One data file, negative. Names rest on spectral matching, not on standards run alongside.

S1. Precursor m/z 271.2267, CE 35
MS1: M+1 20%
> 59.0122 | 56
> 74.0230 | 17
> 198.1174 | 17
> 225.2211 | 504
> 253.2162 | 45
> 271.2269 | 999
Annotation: Ion formula C16H31O3-; adduct and structure open. (p = 1.00). Observed at 1.7 min.
Peak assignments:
271.2269 precursor
253.2162 C16H29O2-
225.2211 C15H29O-

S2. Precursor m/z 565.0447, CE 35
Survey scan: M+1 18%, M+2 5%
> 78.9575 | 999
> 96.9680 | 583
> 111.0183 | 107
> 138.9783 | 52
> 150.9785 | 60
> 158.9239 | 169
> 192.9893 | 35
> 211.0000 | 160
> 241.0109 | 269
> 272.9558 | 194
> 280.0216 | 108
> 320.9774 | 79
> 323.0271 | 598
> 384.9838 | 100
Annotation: Uridine diphosphate glucose, C15H24N2O17P2, [M-H]-, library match (level 2). SMILES O=c1nc(O)ccn1C1OC(COP(=O)(O)OP(=O)(O)OC2OC(CO)C(O)C(O)C2O)C(O)C1O No standard was run, so an isomer is possible. Observed at 8.8 min.
Peak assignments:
384.9838 C9H11N2O11P2-
280.0216 C8H11NO8P-

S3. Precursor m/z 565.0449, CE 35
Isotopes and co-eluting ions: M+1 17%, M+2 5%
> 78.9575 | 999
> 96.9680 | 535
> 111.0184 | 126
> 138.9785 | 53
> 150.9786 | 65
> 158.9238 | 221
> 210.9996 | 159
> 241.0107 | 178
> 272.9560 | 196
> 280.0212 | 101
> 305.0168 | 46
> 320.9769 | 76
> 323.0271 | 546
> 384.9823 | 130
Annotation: [M-H]-, C15H24N2O17P2, O=c1nc(O)ccn1C1OC(COP(=O)(O)OP(=O)(O)OC2OC(CO)C(O)C(O)C2O)C(O)C1O, Uridine diphosphate glucose [level 2] A positional isomer or stereoisomer could give the same spectrum. Observed at 9.1 min.
Peak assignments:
280.0212 C8H11NO8P-

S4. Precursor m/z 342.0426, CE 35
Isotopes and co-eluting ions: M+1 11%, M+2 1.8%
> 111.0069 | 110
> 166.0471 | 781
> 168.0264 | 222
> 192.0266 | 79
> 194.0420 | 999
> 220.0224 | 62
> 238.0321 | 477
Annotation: Likely formula C11H15NO10 ([M+Na-2H]-, ion C11H13NNaO10-). Another ion of the same compound would help confirm this. (p = 0.93). Observed at 12.7 min.
Peak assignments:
238.0321 C8H9NNaO6-
220.0224 C8H7NNaO5-
192.0266 C7H7NNaO4-
111.0069 C3H4NaO3-

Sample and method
Sample origin: Mus musculus
Acquired on: Thermo Q Exactive Orbitrap
Material: placenta
Genotype: wild type
Method: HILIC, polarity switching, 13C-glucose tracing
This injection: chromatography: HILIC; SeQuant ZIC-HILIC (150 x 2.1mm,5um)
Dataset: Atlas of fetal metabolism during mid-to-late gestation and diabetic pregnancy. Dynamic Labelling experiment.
